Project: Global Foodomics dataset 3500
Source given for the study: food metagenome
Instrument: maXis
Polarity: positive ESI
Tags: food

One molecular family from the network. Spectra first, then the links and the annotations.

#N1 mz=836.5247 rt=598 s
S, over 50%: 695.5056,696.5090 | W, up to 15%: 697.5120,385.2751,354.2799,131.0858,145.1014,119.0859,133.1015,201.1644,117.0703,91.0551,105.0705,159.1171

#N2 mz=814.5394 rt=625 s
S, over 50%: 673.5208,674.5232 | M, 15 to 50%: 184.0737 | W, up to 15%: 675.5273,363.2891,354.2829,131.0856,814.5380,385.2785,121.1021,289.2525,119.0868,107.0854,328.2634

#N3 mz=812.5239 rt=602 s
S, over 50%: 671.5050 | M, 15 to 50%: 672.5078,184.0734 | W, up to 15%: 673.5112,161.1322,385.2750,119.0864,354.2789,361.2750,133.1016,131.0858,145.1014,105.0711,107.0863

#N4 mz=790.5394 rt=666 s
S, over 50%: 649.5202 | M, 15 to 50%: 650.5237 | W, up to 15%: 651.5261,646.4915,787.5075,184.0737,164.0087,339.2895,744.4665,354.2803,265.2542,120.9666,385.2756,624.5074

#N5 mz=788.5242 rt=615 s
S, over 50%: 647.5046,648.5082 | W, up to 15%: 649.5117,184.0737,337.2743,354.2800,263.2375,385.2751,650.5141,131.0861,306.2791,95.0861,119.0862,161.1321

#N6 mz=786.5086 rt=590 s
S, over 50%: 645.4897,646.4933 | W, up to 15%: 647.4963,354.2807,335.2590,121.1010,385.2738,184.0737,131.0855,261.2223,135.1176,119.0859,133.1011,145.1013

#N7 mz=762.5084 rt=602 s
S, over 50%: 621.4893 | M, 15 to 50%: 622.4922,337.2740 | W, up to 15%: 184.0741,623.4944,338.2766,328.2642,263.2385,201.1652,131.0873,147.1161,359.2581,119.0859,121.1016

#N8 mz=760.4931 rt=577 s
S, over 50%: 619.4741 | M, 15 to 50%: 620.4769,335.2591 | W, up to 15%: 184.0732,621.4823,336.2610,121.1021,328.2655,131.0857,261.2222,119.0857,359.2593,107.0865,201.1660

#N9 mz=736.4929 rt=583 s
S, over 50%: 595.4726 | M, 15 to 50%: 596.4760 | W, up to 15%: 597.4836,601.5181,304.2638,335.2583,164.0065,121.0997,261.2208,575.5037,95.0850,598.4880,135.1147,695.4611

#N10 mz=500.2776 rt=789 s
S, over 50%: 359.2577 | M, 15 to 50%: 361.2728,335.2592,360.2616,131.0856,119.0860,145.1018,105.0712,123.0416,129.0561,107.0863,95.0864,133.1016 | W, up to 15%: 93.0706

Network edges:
N5 - N6: 2.0156 (+H2)
N1 - N6: 50.0161 (+C4H2)
N3 - N6: 26.0153 (+C2H2)
N6 - N8: 26.0155 (+C2H2)
N2 - N6: 28.0308 (+C2H4)
N4 - N6: 4.0308 (+H4)
N6 - N9: 50.0157 (+C4H2)
N6 - N10: 286.2310 (+C20H30O)
N5 - N7: 26.0158 (+C2H2)

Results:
N6: [M+H]+ of PE 40:9, C45H72NO8P (rule-based lipid annotation).
N5: Ion formula C45H75NO8P+; adduct and structure open.
N1: Fragments: 385.2751 C25H37O3+, 354.2799 C24H36NO+, 131.0858 C10H11+. [M+H]+ of PE 44:12, C49H74NO8P (rule-based lipid annotation).
N3: Ion formula C47H75NO8P+; adduct and structure open. Likely class: Glycerophospholipids.
N8: Ion formula C43H71NO8P+; adduct and structure open.
N2: Ion formula C47H77NO8P+; adduct and structure open.
N4: Ion formula C45H77NO8P+; adduct and structure open.
N9: Lipid: PE 36:6 (C41H70NO8P, [M+H]+).
N10: Fragments: 335.2592 C21H35O3+, 131.0856 C10H11+, 119.0860 C9H11+. Level 3: LPE 20:5 | C25H42NO7P | [M+H]+.
N7: Ion formula C43H73NO8P+; adduct and structure open.
